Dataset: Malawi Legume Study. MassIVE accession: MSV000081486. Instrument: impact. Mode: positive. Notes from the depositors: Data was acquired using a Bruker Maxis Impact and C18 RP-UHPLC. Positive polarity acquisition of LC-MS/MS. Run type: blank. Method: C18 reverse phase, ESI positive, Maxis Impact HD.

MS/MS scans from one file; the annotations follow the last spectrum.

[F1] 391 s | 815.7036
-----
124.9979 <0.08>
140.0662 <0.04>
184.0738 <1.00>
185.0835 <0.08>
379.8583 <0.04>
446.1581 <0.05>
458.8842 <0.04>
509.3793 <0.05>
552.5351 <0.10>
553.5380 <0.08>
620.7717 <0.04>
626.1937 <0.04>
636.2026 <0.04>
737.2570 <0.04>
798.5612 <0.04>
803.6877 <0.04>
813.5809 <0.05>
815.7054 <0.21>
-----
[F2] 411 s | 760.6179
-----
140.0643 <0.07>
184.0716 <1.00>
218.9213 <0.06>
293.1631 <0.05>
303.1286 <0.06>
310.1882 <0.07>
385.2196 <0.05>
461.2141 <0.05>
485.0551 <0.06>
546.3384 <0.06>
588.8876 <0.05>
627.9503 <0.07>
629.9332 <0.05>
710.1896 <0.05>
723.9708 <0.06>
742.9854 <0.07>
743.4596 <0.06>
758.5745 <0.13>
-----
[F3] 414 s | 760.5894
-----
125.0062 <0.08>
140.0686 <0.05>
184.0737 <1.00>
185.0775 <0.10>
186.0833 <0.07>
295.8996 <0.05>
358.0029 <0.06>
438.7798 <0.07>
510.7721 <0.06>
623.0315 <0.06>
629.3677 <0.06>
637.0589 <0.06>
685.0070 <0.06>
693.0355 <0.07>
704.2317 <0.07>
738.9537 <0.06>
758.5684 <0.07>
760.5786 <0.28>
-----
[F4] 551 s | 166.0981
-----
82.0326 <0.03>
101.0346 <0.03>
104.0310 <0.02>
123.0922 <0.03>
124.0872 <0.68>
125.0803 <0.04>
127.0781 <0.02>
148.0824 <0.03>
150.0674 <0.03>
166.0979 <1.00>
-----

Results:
F1 (815.7036): Main product ions: 552.5351 C35H70NO3+, 184.0738 C5H15NO4P+, 124.9979 C4HN2O3+. Lipid: SM 42:1;O2 (C47H95N2O6P, [M+H]+).
F2 (760.6179): Level 3: PC O-35:1 | C43H86NO7P | [M+H]+.
F3 (760.5894): Lipid: PC 34:1 (C42H82NO8P, [M+H]+).
F4 (166.0981): Fragment formulas: 150.0674 C7H8N3O+, 124.0872 C6H10N3+. Ion C8H12N3O+, likely [M+H]+ of C8H11N3O; structure open. (p = 0.94).
Possible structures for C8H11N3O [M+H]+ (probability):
  N-(4,6-dimethylpyrimidin-2-yl)acetamide, CC(=O)Nc1nc(C)cc(C)n1, p=5%
  N-(2,5-dimethylpyrimidin-4-yl)acetamide, CC(=O)Nc1nc(C)ncc1C (in silico), p=5%
  not listed, p=90%
